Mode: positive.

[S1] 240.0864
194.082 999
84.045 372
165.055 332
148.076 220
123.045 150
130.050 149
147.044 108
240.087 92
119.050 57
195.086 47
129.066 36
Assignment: C11H14NO5+; most likely C11H13NO5 as [M+H]+. No structure assigned. Confidence 0.99. tR 3.9 min.
Assigned peaks: 84.045 C4H6NO+ (loss of C7H8O4); 119.050 C8H7O+ (loss of C3H7NO4); 123.045 C7H7O2+ (loss of C4H7NO3); 130.050 C5H8NO3+ (loss of C6H6O2); 147.044 C9H7O2+ (loss of C2H7NO3); 148.076 C9H10NO+ (loss of C2H4O4); 165.055 C9H9O3+ (loss of C2H5NO2); 194.082 C10H12NO3+ (loss of CH2O2); 240.087 C11H14NO5+ (precursor)
Possible structures for C11H13NO5 [M+H]+ (probability): 2-(carboxymethylamino)-3-(4-hydroxyphenyl)propanoic acid, O=C(O)CNC(Cc1ccc(O)cc1)C(=O)O 0.21; not listed 0.79

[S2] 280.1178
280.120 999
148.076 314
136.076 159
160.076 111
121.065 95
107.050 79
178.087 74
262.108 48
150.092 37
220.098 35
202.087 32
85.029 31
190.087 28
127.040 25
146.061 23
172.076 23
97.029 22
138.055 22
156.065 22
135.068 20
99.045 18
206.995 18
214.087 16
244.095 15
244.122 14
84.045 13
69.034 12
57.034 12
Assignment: Composition C14H18NO5+; not identified further. Confidence 1.00. tR 3.7 min.
Assigned peaks: 84.045 C4H6NO+ (loss of C10H12O4); 85.029 C4H5O2+ (loss of C10H13NO3); 97.029 C5H5O2+ (loss of C9H13NO3); 99.045 C5H7O2+ (loss of C9H11NO3); 107.050 C7H7O+ (loss of C7H11NO4); 121.065 C8H9O+ (loss of C6H9NO4); 127.040 C6H7O3+ (loss of C8H11NO2); 136.076 C8H10NO+ (loss of C6H8O4); 138.055 C7H8NO2+ (loss of C7H10O3); 146.061 C9H8NO+ (loss of C5H10O4); 148.076 C9H10NO+ (loss of C5H8O4); 150.092 C9H12NO+ (loss of C5H6O4); 156.065 C7H10NO3+ (loss of C7H8O2); 160.076 C10H10NO+ (loss of C4H8O4); 172.076 C11H10NO+ (loss of C3H8O4); 178.087 C10H12NO2+ (loss of C4H6O3); 190.087 C11H12NO2+ (loss of C3H6O3); 202.087 C12H12NO2+ (loss of C2H6O3); 214.087 C13H12NO2+ (loss of CH6O3); 220.098 C12H14NO3+ (loss of C2H4O2); 262.108 C14H16NO4+ (loss of H2O); 280.120 C14H18NO5+ (precursor)

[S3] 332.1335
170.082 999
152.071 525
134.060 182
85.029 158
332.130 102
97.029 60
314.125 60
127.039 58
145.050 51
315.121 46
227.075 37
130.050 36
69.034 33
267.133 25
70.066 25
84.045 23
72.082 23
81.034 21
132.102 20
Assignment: Composition C14H22NO8+; not identified further. Confidence 1.00. tR 3.6 min.
Assigned peaks: 85.029 C4H5O2+; 97.029 C5H5O2+; 127.039 C6H7O3+; 134.060 C8H8NO+ (loss of C6H14O7); 145.050 C6H9O4+ (loss of C8H13NO4); 152.071 C8H10NO2+ (loss of C6H12O6); 170.082 C8H12NO3+ (loss of C6H10O5); 314.125 C14H20NO7+ (loss of H2O)

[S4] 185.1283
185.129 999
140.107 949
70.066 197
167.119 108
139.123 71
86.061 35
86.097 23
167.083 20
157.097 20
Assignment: Composition C9H17N2O2+; not identified further. Confidence 1.00. tR 3.8 min.
Assigned peaks: 70.066 C4H8N+ (loss of C5H9NO2); 139.123 C8H15N2+ (loss of CH2O2); 140.107 C8H14NO+ (loss of CH3NO); 167.119 C9H15N2O+ (loss of H2O); 185.129 C9H17N2O2+ (precursor)

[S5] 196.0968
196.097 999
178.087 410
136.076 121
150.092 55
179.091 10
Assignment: Composition C10H14NO3+; not identified further. Confidence 1.00. tR 3.8 min.
Assigned peaks: 136.076 C8H10NO+ (loss of C2H4O2); 150.092 C9H12NO+ (loss of CH2O2); 178.087 C10H12NO2+ (loss of H2O); 196.097 C10H14NO3+ (precursor)

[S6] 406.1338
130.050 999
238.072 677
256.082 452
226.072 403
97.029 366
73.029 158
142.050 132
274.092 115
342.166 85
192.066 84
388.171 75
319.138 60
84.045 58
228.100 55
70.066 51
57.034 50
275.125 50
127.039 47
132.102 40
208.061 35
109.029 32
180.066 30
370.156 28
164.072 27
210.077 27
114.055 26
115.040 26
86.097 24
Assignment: Composition C16H24NO11+; not identified further. Confidence 0.95. tR 3.6 min.
Assigned peaks: 57.034 C3H5O+; 70.066 C4H8N+; 73.029 C3H5O2+; 84.045 C4H6NO+; 97.029 C5H5O2+; 127.039 C6H7O3+; 130.050 C5H8NO3+; 142.050 C6H8NO3+; 192.066 C10H10NO3+; 226.072 C10H12NO5+ (loss of C6H12O6); 238.072 C11H12NO5+ (loss of C5H12O6); 256.082 C11H14NO6+ (loss of C5H10O5); 274.092 C11H16NO7+ (loss of C5H8O4)

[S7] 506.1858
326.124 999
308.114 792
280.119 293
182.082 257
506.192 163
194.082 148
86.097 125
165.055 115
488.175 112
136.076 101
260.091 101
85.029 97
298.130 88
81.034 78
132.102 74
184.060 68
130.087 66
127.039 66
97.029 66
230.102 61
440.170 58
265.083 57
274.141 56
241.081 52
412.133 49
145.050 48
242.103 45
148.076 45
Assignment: C21H32NO13+; most likely C21H31NO13 as [M+H]+. No structure assigned. Confidence 0.97. tR 3.9 min.
Assigned peaks: 81.034 C5H5O+; 85.029 C4H5O2+; 86.097 C5H12N+; 97.029 C5H5O2+; 127.039 C6H7O3+; 130.087 C6H12NO2+; 132.102 C6H14NO2+; 136.076 C8H10NO+; 145.050 C6H9O4+; 148.076 C9H10NO+; 165.055 C9H9O3+; 182.082 C9H12NO3+; 194.082 C10H12NO3+; 242.103 C11H16NO5+; 280.119 C14H18NO5+; 298.130 C14H20NO6+; 308.114 C15H18NO6+ (loss of C6H14O7); 326.124 C15H20NO7+ (loss of C6H12O6); 506.192 C21H32NO13+ (precursor)

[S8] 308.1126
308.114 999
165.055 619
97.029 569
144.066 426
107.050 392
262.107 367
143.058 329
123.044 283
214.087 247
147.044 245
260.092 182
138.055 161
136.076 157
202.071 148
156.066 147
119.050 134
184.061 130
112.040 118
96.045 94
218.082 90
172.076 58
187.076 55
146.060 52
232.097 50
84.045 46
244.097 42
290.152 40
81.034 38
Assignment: Composition C15H18NO6+; not identified further. Class: Carboxylic acids and derivatives. Confidence 1.00. tR 3.8 min.
Assigned peaks: 81.034 C5H5O+; 84.045 C4H6NO+; 96.045 C5H6NO+; 97.029 C5H5O2+; 107.050 C7H7O+; 112.040 C5H6NO2+ (loss of C10H12O4); 119.050 C8H7O+ (loss of C7H11NO5); 123.044 C7H7O2+ (loss of C8H11NO4); 136.076 C8H10NO+ (loss of C7H8O5); 138.055 C7H8NO2+ (loss of C8H10O4); 144.066 C6H10NO3+ (loss of C9H8O3); 146.060 C9H8NO+ (loss of C6H10O5); 147.044 C9H7O2+ (loss of C6H11NO4); 156.066 C7H10NO3+ (loss of C8H8O3); 165.055 C9H9O3+ (loss of C6H9NO3); 172.076 C11H10NO+ (loss of C4H8O5); 184.061 C8H10NO4+ (loss of C7H8O2); 187.076 C12H11O2+ (loss of C3H7NO4); 202.071 C8H12NO5+ (loss of C7H6O); 214.087 C13H12NO2+ (loss of C2H6O4); 218.082 C12H12NO3+ (loss of C3H6O3); 260.092 C14H14NO4+ (loss of CH4O2); 308.114 C15H18NO6+ (precursor)

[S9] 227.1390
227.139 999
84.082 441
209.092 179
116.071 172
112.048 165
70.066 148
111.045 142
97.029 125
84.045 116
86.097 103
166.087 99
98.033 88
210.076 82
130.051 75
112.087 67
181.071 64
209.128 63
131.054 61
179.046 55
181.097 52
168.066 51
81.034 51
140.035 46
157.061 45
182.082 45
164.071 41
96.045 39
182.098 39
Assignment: C11H19N2O3+; most likely C11H18N2O3 as [M+H]+. No structure assigned. Confidence 0.95. tR 3.6 min.
Assigned peaks: 70.066 C4H8N+ (loss of C7H11NO3); 81.034 C5H5O+ (loss of C6H14N2O2); 84.045 C4H6NO+ (loss of C7H13NO2); 84.082 C5H10N+ (loss of C6H9NO3); 86.097 C5H12N+ (loss of C6H7NO3); 96.045 C5H6NO+ (loss of C6H13NO2); 97.029 C5H5O2+ (loss of C6H14N2O); 111.045 C6H7O2+ (loss of C5H12N2O); 116.071 C5H10NO2+ (loss of C6H9NO); 130.051 C5H8NO3+ (loss of C6H11N); 140.035 C6H6NO3+ (loss of C5H13N); 157.061 C6H9N2O3+ (loss of C5H10); 164.071 C9H10NO2+ (loss of C2H9NO); 166.087 C9H12NO2+ (loss of C2H7NO); 168.066 C8H10NO3+ (loss of C3H9N); 181.097 C9H13N2O2+ (loss of C2H6O); 182.082 C9H12NO3+ (loss of C2H7N); 227.139 C11H19N2O3+ (precursor)

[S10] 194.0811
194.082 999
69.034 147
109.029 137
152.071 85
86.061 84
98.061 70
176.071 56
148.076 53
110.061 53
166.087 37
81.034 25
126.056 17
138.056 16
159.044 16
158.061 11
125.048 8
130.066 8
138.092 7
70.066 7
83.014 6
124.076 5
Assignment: Composition C10H12NO3+; not identified further. Confidence 1.00. tR 3.6 min.
Assigned peaks: 69.034 C4H5O+ (loss of C6H7NO2); 70.066 C4H8N+ (loss of C6H4O3); 81.034 C5H5O+ (loss of C5H7NO2); 83.014 C4H3O2+ (loss of C6H9NO); 86.061 C4H8NO+ (loss of C6H4O2); 98.061 C5H8NO+ (loss of C5H4O2); 109.029 C6H5O2+ (loss of C4H7NO); 110.061 C6H8NO+ (loss of C4H4O2); 126.056 C6H8NO2+ (loss of C4H4O); 130.066 C9H8N+ (loss of CH2O2 + H2O); 138.056 C7H8NO2+ (loss of C3H4O); 138.092 C8H12NO+ (loss of C2O2); 148.076 C9H10NO+ (loss of CH2O2); 152.071 C8H10NO2+ (loss of C2H2O); 158.061 C10H8NO+ (loss of 2 H2O); 159.044 C10H7O2+ (loss of H2O + NH3); 166.087 C9H12NO2+ (loss of CO); 176.071 C10H10NO2+ (loss of H2O); 194.082 C10H12NO3+ (precursor)

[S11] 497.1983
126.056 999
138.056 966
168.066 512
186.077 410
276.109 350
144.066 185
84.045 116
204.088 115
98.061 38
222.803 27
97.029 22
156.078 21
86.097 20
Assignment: C19H32N2O13, seen as [M+H]+. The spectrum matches (NAG)(NAM)-None, CC(=O)NC1C(OC2C(CO)OC(O)C(NC(C)=O)C2OC(C)C(=O)O)OC(CO)C(O)C1O (MSI level 2). tR 3.8 min.
Assigned peaks: 84.045 C4H6NO+; 98.061 C5H8NO+; 126.056 C6H8NO2+; 138.056 C7H8NO2+; 144.066 C6H10NO3+; 168.066 C8H10NO3+; 186.077 C8H12NO4+; 204.088 C8H14NO5+ HexNAc oxonium; 276.109 C11H18NO7+ (piece *C1C(CO)OC(O)C(NC(C)=O)C1OC(C)C(=O)O)

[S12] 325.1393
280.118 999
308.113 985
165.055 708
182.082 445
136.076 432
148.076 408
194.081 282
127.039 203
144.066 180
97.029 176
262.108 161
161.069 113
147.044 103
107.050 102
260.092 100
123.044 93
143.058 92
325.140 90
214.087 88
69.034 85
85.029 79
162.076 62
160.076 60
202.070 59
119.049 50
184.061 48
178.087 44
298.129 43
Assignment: Composition C15H21N2O6+; not identified further. Class: Carboxylic acids and derivatives. Confidence 0.99. tR 3.8 min.
Assigned peaks: 69.034 C4H5O+; 85.029 C4H5O2+; 97.029 C5H5O2+; 107.050 C7H7O+; 119.049 C8H7O+; 123.044 C7H7O2+; 127.039 C6H7O3+ (loss of C9H14N2O3); 136.076 C8H10NO+ (loss of C7H11NO5); 144.066 C6H10NO3+ (loss of C9H11NO3); 147.044 C9H7O2+ (loss of C6H14N2O4); 148.076 C9H10NO+ (loss of C6H11NO5); 160.076 C10H10NO+ (loss of C5H11NO5); 162.076 C6H12NO4+ (loss of C9H9NO2); 165.055 C9H9O3+ (loss of C6H12N2O3); 178.087 C10H12NO2+ (loss of C5H9NO4); 182.082 C9H12NO3+ (loss of C6H9NO3); 184.061 C8H10NO4+ (loss of C7H11NO2); 194.081 C10H12NO3+ (loss of C5H9NO3); 214.087 C13H12NO2+ (loss of C2H9NO4); 260.092 C14H14NO4+ (loss of CH7NO2); 262.108 C14H16NO4+ (loss of CH5NO2); 280.118 C14H18NO5+ (loss of CH3NO); 298.129 C14H20NO6+ (loss of HCN); 308.113 C15H18NO6+ (loss of NH3); 325.140 C15H21N2O6+ (precursor)

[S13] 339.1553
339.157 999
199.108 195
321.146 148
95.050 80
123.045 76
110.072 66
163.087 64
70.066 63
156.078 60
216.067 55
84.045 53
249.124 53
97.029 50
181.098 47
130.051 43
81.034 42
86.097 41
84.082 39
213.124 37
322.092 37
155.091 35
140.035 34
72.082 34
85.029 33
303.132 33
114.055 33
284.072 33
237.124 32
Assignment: Best ion formula, uncertain: C16H23N2O6+. Another ion of the same compound would help confirm this. Confidence 0.56. tR 3.7 min.
Assigned peaks: 70.066 C4H8N+; 72.082 C4H10N+; 81.034 C5H5O+; 84.045 C4H6NO+; 84.082 C5H10N+; 85.029 C4H5O2+; 86.097 C5H12N+; 95.050 C6H7O+; 97.029 C5H5O2+; 114.055 C5H8NO2+; 123.045 C7H7O2+; 130.051 C5H8NO3+; 140.035 C6H6NO3+ (loss of C10H17NO3); 163.087 C9H11N2O+ (loss of C7H12O5); 181.098 C9H13N2O2+ (loss of C7H10O4); 199.108 C9H15N2O3+ (loss of C7H8O3); 213.124 C10H17N2O3+ (loss of C6H6O3); 237.124 C12H17N2O3+ (loss of C4H6O3); 249.124 C13H17N2O3+ (loss of C3H6O3); 321.146 C16H21N2O5+ (loss of H2O); 339.157 C16H23N2O6+ (precursor)

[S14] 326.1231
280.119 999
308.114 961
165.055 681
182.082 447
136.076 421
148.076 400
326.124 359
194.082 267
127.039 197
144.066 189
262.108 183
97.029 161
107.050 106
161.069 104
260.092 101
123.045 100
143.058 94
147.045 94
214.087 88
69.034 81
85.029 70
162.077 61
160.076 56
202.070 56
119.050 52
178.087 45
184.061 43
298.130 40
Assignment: Composition C15H20NO7+; not identified further. Confidence 1.00. tR 3.8 min.
Assigned peaks: 69.034 C4H5O+; 85.029 C4H5O2+; 97.029 C5H5O2+; 107.050 C7H7O+; 119.050 C8H7O+; 123.045 C7H7O2+; 127.039 C6H7O3+ (loss of C9H13NO4); 136.076 C8H10NO+ (loss of C7H10O6); 144.066 C6H10NO3+ (loss of C9H10O4); 147.045 C9H7O2+ (loss of C6H13NO5); 148.076 C9H10NO+ (loss of C6H10O6); 160.076 C10H10NO+ (loss of C5H10O6); 162.077 C6H12NO4+ (loss of C9H8O3); 165.055 C9H9O3+ (loss of C6H11NO4); 178.087 C10H12NO2+ (loss of C5H8O5); 182.082 C9H12NO3+ (loss of C6H8O4); 184.061 C8H10NO4+ (loss of C7H10O3); 194.082 C10H12NO3+ (loss of C5H8O4); 214.087 C13H12NO2+ (loss of C2H8O5); 260.092 C14H14NO4+ (loss of CH6O3); 262.108 C14H16NO4+ (loss of CH2O2 + H2O); 280.119 C14H18NO5+ (loss of CH2O2); 308.114 C15H18NO6+ (loss of H2O); 326.124 C15H20NO7+ (precursor)

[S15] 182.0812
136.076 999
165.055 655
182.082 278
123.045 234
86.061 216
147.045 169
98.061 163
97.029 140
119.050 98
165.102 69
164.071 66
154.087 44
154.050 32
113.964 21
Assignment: Formula C9H11NO3, ion [M+H]+. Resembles Tyrosine (NC(Cc1ccc(O)cc1)C(=O)O) but not peak for peak; possibly an isomer. May be an in-source fragment of S14. tR 3.8 min.
Assigned peaks: 119.050 C8H7O+ (loss of CH5NO2); 123.045 C7H7O2+ (loss of C2H5NO); 136.076 C8H10NO+ (loss of CH2O2); 147.045 C9H7O2+ (loss of H2O + NH3); 165.055 C9H9O3+ (loss of NH3); 182.082 C9H12NO3+ (precursor)

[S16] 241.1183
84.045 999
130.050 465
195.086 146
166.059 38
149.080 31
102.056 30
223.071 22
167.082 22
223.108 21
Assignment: C11H17N2O4+; most likely C11H16N2O4 as [M+H]+. No structure assigned. Class: Carboxylic acids and derivatives. Confidence 0.74. tR 3.9 min.
Assigned peaks: 84.045 C4H6NO+ (loss of C7H11NO3); 130.050 C5H8NO3+ (loss of C6H9NO)

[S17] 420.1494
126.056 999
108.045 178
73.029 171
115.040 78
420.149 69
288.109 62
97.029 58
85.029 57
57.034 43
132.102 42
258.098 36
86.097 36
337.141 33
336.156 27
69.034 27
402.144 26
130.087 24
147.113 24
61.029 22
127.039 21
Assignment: C17H26NO11+; most likely C17H25NO11 as [M+H]+. No structure assigned. Confidence 0.98. tR 3.6 min.
Assigned peaks: 57.034 C3H5O+; 73.029 C3H5O2+; 85.029 C4H5O2+; 97.029 C5H5O2+; 108.045 C6H6NO+; 115.040 C5H7O3+; 126.056 C6H8NO2+; 132.102 C6H14NO2+; 288.109 C12H18NO7+ (loss of C5H8O4); 420.149 C17H26NO11+ (precursor)

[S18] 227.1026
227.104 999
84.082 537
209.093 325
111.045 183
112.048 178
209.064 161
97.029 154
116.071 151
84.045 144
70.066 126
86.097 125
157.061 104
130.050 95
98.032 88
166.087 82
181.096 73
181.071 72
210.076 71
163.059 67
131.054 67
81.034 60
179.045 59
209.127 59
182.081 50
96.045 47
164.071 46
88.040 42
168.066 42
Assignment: Composition C10H15N2O4+; not identified further. Confidence 1.00. tR 3.7 min.
Assigned peaks: 70.066 C4H8N+ (loss of C6H7NO4); 81.034 C5H5O+ (loss of C5H10N2O3); 84.045 C4H6NO+ (loss of C6H9NO3); 84.082 C5H10N+ (loss of C5H5NO4); 86.097 C5H12N+ (loss of C5H3NO4); 88.040 C3H6NO2+ (loss of C7H9NO2); 96.045 C5H6NO+ (loss of C5H9NO3); 97.029 C5H5O2+ (loss of C5H10N2O2); 111.045 C6H7O2+ (loss of C4H8N2O2); 116.071 C5H10NO2+ (loss of C5H5NO2); 130.050 C5H8NO3+ (loss of C5H7NO); 157.061 C6H9N2O3+ (loss of C4H6O); 164.071 C9H10NO2+ (loss of CH5NO2); 166.087 C9H12NO2+ (loss of CH3NO2); 168.066 C8H10NO3+ (loss of C2H5NO); 179.045 C8H7N2O3+ (loss of C2H8O); 182.081 C9H12NO3+ (loss of CH3NO); 209.093 C10H13N2O3+ (loss of H2O); 227.104 C10H15N2O4+ (precursor)

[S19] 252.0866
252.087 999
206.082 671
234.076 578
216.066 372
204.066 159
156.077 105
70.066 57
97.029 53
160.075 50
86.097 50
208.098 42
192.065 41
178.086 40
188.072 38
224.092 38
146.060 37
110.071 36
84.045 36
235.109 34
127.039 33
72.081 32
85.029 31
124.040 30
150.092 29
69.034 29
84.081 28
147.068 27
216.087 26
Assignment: Composition C12H14NO5+; not identified further. Confidence 1.00. tR 3.7 min.
Assigned peaks: 69.034 C4H5O+ (loss of C8H9NO4); 70.066 C4H8N+ (loss of C8H6O5); 72.081 C4H10N+ (loss of C8H4O5); 84.045 C4H6NO+ (loss of C8H8O4); 84.081 C5H10N+ (loss of C7H4O5); 85.029 C4H5O2+ (loss of C8H9NO3); 97.029 C5H5O2+ (loss of C7H9NO3); 124.040 C6H6NO2+ (loss of C6H8O3); 127.039 C6H7O3+ (loss of C6H7NO2); 146.060 C9H8NO+ (loss of C3H6O4); 150.092 C9H12NO+ (loss of C3H2O4); 178.086 C10H12NO2+ (loss of C2H2O3); 188.072 C11H10NO2+ (loss of CH2O2 + H2O); 204.066 C11H10NO3+ (loss of CH4O2); 206.082 C11H12NO3+ (loss of CH2O2); 208.098 C11H14NO3+ (loss of CO2); 216.066 C12H10NO3+ (loss of 2 H2O); 224.092 C11H14NO4+ (loss of CO); 234.076 C12H12NO4+ (loss of H2O); 252.087 C12H14NO5+ (precursor)

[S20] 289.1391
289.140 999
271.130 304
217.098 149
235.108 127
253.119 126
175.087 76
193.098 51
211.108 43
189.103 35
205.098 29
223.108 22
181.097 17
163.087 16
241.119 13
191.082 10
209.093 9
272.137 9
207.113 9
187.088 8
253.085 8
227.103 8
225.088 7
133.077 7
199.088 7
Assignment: C12H21N2O6+; most likely C12H20N2O6 as [M+H]+. No structure assigned. Class: Diazines. Confidence 0.99. tR 3.9 min.
Assigned peaks: 163.087 C9H11N2O+ (loss of C3H10O5); 175.087 C10H11N2O+ (loss of C2H10O5); 181.097 C9H13N2O2+ (loss of C3H8O4); 189.103 C11H13N2O+ (loss of CH8O5); 193.098 C10H13N2O2+ (loss of C2H8O4); 205.098 C11H13N2O2+ (loss of CH8O4); 211.108 C10H15N2O3+ (loss of C2H6O3); 217.098 C12H13N2O2+ (loss of H8O4); 223.108 C11H15N2O3+ (loss of CH6O3); 235.108 C12H15N2O3+ (loss of 3 H2O); 241.119 C11H17N2O4+ (loss of CH4O2); 253.119 C12H17N2O4+ (loss of 2 H2O); 271.130 C12H19N2O5+ (loss of H2O); 289.140 C12H21N2O6+ (precursor)
Possible structures for C12H20N2O6 [M+H]+ (probability): 4-[6-(2,3,4-trihydroxybutyl)pyrazin-2-yl]butane-1,2,3-triol, OCC(O)C(O)Cc1cncc(CC(O)C(O)CO)n1 0.13; 1-[5-(3,4-dihydroxybutyl)pyrazin-2-yl]butane-1,2,3,4-tetrol, OCC(O)CCc1cnc(C(O)C(O)C(O)CO)cn1 0.09; 4-[5-(2,3,4-trihydroxybutyl)pyrazin-2-yl]butane-1,2,3-triol, OCC(O)C(O)Cc1cnc(CC(O)C(O)CO)cn1 (in silico) 0.06; 1-[5-(4,4-dihydroxybutyl)pyrazin-2-yl]butane-1,2,3,4-tetrol, OCC(O)C(O)C(O)c1cnc(CCCC(O)O)cn1 0.03; not listed 0.69

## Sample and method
Source given for the study: cereal vinegar sediment (food)
Mass spectrometer: Q Exactive HF-X
Material: cereal vinegar sediment
Extract: 80% methanol
Method: positive mode, HSS T3, Q Exactive HF-X
Project: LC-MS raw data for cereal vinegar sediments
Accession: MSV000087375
